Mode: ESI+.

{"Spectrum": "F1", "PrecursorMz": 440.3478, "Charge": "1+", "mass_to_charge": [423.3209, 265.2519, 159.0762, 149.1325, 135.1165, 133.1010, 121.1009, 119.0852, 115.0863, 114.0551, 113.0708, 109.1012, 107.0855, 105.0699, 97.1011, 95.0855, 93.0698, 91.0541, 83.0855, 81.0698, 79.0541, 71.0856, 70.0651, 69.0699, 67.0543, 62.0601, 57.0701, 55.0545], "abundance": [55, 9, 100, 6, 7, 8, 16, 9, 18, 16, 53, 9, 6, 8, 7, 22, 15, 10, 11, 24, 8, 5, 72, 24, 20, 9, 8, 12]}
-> Level 3: C24H45N3O4 | [M+H]+ | FA 18:1 amide of citrulline or isomer. Class: N-acyl amide. Eluted at 481 s.
Assigned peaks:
159.0762 = C6H11N2O3+
149.1325 = C11H17+
135.1165 = C10H15+
121.1009 = C9H13+
115.0863 = C5H11N2O+
114.0551 = C5H8NO2+
113.0708 = C5H9N2O+
109.1012 = C8H13+
107.0855 = C8H11+
97.1011 = C7H13+
95.0855 = C7H11+
93.0698 = C7H9+
91.0541 = C7H7+
83.0855 = C6H11+
81.0698 = C6H9+
79.0541 = C6H7+
71.0856 = C5H11+
70.0651 = C4H8N+
69.0699 = C5H9+
67.0543 = C5H7+
57.0701 = C4H9+
55.0545 = C4H7+

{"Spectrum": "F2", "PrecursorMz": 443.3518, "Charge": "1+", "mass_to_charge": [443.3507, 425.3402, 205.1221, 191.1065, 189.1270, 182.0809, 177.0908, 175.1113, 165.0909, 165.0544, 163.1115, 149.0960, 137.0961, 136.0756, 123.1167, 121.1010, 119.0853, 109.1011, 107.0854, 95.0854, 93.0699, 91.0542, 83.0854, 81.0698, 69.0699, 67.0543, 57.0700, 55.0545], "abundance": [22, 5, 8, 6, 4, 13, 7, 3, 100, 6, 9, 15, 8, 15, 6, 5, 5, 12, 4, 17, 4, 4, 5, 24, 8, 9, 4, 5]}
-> The ion is C29H47O3+. Class: Prenol lipids. Eluted at 479 s.
Assigned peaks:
443.3507 = C29H47O3+ precursor
425.3402 = C29H45O2+
205.1221 = C13H17O2+
191.1065 = C12H15O2+
189.1270 = C13H17O+
177.0908 = C11H13O2+
165.0909 = C10H13O2+
165.0544 = C9H9O3+
163.1115 = C11H15O+
149.0960 = C10H13O+
137.0961 = C9H13O+
123.1167 = C9H15+
121.1010 = C9H13+
119.0853 = C9H11+
109.1011 = C8H13+
107.0854 = C8H11+
95.0854 = C7H11+
91.0542 = C7H7+
83.0854 = C6H11+
81.0698 = C6H9+
69.0699 = C5H9+
67.0543 = C5H7+
55.0545 = C4H7+

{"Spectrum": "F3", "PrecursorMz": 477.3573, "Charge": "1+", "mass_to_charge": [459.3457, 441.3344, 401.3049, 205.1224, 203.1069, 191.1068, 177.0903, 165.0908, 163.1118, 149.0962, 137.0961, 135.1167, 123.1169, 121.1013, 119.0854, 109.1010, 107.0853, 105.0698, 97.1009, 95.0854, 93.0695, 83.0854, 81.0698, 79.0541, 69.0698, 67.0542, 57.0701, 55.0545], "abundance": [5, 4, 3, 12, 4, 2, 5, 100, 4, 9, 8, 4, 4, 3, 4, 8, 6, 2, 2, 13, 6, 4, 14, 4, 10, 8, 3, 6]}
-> The ion is C29H49O5+. Class: Prenol lipids. Eluted at 479 s.
Assigned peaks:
459.3457 = C29H47O4+
205.1224 = C13H17O2+
203.1069 = C13H15O2+
177.0903 = C11H13O2+
165.0908 = C10H13O2+
163.1118 = C11H15O+
149.0962 = C10H13O+
137.0961 = C9H13O+
119.0854 = C9H11+
109.1010 = C8H13+
107.0853 = C8H11+
95.0854 = C7H11+
93.0695 = C7H9+
81.0698 = C6H9+
79.0541 = C6H7+
69.0698 = C5H9+
67.0542 = C5H7+
55.0545 = C4H7+

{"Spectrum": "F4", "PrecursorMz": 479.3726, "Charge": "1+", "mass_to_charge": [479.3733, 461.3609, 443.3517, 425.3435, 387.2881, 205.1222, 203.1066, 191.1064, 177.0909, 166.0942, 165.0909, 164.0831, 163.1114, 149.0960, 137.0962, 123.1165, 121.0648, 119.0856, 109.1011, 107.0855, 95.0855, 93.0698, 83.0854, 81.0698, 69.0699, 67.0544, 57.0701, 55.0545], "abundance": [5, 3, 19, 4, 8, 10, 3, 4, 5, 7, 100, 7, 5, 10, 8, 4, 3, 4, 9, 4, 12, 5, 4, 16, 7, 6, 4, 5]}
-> The ion is C29H51O5+. Class: Prenol lipids. Eluted at 482 s.
Assigned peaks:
479.3733 = C29H51O5+ precursor
443.3517 = C29H47O3+
205.1222 = C13H17O2+
191.1064 = C12H15O2+
177.0909 = C11H13O2+
165.0909 = C10H13O2+
163.1114 = C11H15O+
149.0960 = C10H13O+
137.0962 = C9H13O+
123.1165 = C9H15+
119.0856 = C9H11+
109.1011 = C8H13+
107.0855 = C8H11+
95.0855 = C7H11+
93.0698 = C7H9+
83.0854 = C6H11+
81.0698 = C6H9+
69.0699 = C5H9+
67.0544 = C5H7+
55.0545 = C4H7+

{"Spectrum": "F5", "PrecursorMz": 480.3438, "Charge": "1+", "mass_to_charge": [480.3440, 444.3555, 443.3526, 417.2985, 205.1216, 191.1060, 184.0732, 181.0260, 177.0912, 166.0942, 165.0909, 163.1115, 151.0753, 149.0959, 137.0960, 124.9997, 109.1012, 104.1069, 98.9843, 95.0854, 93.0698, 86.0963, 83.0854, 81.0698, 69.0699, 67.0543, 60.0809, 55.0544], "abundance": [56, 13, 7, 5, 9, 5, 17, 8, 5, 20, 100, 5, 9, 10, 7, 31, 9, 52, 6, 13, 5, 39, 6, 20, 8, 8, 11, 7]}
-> Ion C24H51NO6P+, likely [M+H]+ of C24H50NO6P; structure open. Class: Glycerophospholipids. Eluted at 482 s.
Assigned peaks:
480.3440 = C24H51NO6P+ precursor
205.1216 = C13H17O2+
191.1060 = C12H15O2+
184.0732 = C5H15NO4P+
181.0260 = C5H10O5P+
177.0912 = C11H13O2+
165.0909 = C10H13O2+
163.1115 = C11H15O+
151.0753 = C9H11O2+
149.0959 = C10H13O+
137.0960 = C9H13O+
124.9997 = C2H6O4P+
109.1012 = C8H13+
104.1069 = C5H14NO+
98.9843 = H4O4P+
95.0854 = C7H11+
93.0698 = C7H9+
86.0963 = C5H12N+
83.0854 = C6H11+
81.0698 = C6H9+
69.0699 = C5H9+
67.0543 = C5H7+
60.0809 = C3H10N+
55.0544 = C4H7+

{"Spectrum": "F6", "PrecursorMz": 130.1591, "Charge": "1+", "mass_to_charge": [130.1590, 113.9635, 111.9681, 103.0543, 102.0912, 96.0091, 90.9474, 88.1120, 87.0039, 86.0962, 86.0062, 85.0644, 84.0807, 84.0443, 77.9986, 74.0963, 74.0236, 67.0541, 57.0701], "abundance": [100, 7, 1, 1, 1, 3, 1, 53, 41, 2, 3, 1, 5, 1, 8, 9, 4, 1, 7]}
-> The ion is C8H20N+. Class: Organonitrogen compounds. Eluted at 482 s.
Assigned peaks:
130.1590 = C8H20N+ precursor
88.1120 = C5H14N+
86.0962 = C5H12N+
74.0963 = C4H12N+
57.0701 = C4H9+

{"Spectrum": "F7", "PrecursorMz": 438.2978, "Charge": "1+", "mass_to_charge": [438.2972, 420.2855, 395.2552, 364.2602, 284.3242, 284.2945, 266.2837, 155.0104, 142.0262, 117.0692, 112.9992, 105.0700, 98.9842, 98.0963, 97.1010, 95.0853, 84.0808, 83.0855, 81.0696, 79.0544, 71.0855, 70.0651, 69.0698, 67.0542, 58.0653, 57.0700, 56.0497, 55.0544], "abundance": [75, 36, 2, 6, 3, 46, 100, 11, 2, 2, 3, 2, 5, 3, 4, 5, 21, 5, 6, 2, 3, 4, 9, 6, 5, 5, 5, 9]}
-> C21H44NO6P, [M+H]+: LPE O-16:1 or an isomer (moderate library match). Double-bond position and branching are not determined. Belongs to ether lysophosphatidylethanolamine. Eluted at 481 s.
Assigned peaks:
438.2972 = C21H45NO6P+ precursor
420.2855 = C21H43NO5P+
364.2602 = C18H39NO4P+
284.2945 = C18H38NO+
266.2837 = C18H36N+
155.0104 = C3H8O5P+
142.0262 = C2H9NO4P+
98.9842 = H4O4P+
98.0963 = C6H12N+
97.1010 = C7H13+
95.0853 = C7H11+
84.0808 = C5H10N+
83.0855 = C6H11+
81.0696 = C6H9+
79.0544 = C6H7+

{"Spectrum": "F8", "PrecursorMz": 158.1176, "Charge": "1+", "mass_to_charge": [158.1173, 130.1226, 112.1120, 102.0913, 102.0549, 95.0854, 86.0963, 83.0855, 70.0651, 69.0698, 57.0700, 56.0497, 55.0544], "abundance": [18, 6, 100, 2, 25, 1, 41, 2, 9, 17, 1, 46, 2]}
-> Ion C8H16NO2+, likely [M+H]+ of C8H15NO2; structure open. Class: Carboxylic acids and derivatives. Eluted at 479 s.
Candidates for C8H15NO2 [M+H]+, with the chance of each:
0.13 2-(ethenylamino)-4-methylpentanoic acid, C=CNC(CC(C)C)C(=O)O
0.04 2-methyl-4-(2-methylpropyl)-1,3-oxazolidin-5-one, CC(C)CC1NC(C)OC1=O
0.83 not listed
Assigned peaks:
158.1173 = C8H16NO2+ precursor
130.1226 = C7H16NO+
112.1120 = C7H14N+
102.0549 = C4H8NO2+
86.0963 = C5H12N+
70.0651 = C4H8N+
69.0698 = C5H9+
56.0497 = C3H6N+

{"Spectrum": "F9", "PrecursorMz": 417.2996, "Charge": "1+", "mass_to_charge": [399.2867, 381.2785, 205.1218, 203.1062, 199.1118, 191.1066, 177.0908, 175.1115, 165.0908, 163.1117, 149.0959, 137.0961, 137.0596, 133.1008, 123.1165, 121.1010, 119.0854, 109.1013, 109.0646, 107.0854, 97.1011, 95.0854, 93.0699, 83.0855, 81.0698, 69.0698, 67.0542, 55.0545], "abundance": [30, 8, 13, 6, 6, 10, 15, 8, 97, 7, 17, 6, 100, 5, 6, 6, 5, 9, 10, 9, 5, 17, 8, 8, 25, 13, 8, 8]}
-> Ion formula probably C26H41O4+. Eluted at 480 s.
Assigned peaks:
381.2785 = C26H37O2+
205.1218 = C13H17O2+
203.1062 = C13H15O2+
199.1118 = C14H15O+
191.1066 = C12H15O2+
177.0908 = C11H13O2+
175.1115 = C12H15O+
165.0908 = C10H13O2+
163.1117 = C11H15O+
149.0959 = C10H13O+
137.0961 = C9H13O+
137.0596 = C8H9O2+
133.1008 = C10H13+
123.1165 = C9H15+
121.1010 = C9H13+
119.0854 = C9H11+
109.1013 = C8H13+
109.0646 = C7H9O+
107.0854 = C8H11+
97.1011 = C7H13+
95.0854 = C7H11+
93.0699 = C7H9+
83.0855 = C6H11+
81.0698 = C6H9+
69.0698 = C5H9+
67.0542 = C5H7+
55.0545 = C4H7+

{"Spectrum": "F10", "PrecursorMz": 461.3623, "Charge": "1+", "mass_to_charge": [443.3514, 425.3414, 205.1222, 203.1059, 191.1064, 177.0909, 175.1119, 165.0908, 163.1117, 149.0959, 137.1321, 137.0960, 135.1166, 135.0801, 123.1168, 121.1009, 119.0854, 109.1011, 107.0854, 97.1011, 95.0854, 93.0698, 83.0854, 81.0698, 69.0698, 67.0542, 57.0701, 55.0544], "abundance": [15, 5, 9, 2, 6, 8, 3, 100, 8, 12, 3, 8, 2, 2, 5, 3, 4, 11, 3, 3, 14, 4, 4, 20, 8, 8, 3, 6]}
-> The ion is C29H49O4+. Class: Prenol lipids. Eluted at 480 s.
Assigned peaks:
443.3514 = C29H47O3+
425.3414 = C29H45O2+
205.1222 = C13H17O2+
191.1064 = C12H15O2+
177.0909 = C11H13O2+
165.0908 = C10H13O2+
163.1117 = C11H15O+
149.0959 = C10H13O+
137.0960 = C9H13O+
123.1168 = C9H15+
109.1011 = C8H13+
95.0854 = C7H11+
83.0854 = C6H11+
81.0698 = C6H9+
69.0698 = C5H9+
67.0542 = C5H7+
55.0544 = C4H7+

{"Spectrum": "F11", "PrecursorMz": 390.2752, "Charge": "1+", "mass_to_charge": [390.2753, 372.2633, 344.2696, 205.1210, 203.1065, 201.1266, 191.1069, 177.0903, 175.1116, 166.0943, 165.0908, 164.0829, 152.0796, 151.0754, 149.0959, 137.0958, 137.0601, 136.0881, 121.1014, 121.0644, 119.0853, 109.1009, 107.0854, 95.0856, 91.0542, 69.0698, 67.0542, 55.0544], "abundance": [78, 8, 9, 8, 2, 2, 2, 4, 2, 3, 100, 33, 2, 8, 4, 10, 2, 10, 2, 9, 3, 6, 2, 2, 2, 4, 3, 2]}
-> C22H36N3O3+ fits the precursor and fragments; [M+H]+ of C22H35N3O3. Structure not assigned. Eluted at 481 s.
Assigned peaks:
390.2753 = C22H36N3O3+ precursor
372.2633 = C22H34N3O2+
344.2696 = C21H34N3O+
177.0903 = C11H13O2+
165.0908 = C10H13O2+
164.0829 = C10H12O2+•
151.0754 = C9H11O2+
137.0958 = C9H13O+
121.0644 = C8H9O+
109.1009 = C8H13+
69.0698 = C5H9+

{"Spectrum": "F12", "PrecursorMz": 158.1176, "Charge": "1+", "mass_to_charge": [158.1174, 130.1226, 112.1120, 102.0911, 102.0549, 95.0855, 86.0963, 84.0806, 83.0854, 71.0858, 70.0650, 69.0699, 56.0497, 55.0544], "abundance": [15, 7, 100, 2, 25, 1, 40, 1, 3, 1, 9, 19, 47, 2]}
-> Ion C8H16NO2+, likely [M+H]+ of C8H15NO2; structure open. Class: Carboxylic acids and derivatives. Eluted at 482 s.
Candidates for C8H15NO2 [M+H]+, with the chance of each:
0.13 2-(ethenylamino)-4-methylpentanoic acid, C=CNC(CC(C)C)C(=O)O
0.04 2-methyl-4-(2-methylpropyl)-1,3-oxazolidin-5-one, CC(C)CC1NC(C)OC1=O
0.83 not listed
Assigned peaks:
158.1174 = C8H16NO2+ precursor
130.1226 = C7H16NO+
112.1120 = C7H14N+
102.0549 = C4H8NO2+
86.0963 = C5H12N+
70.0650 = C4H8N+
69.0699 = C5H9+
56.0497 = C3H6N+

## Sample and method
Source: Mus musculus
MS platform: Q Exactive
Study: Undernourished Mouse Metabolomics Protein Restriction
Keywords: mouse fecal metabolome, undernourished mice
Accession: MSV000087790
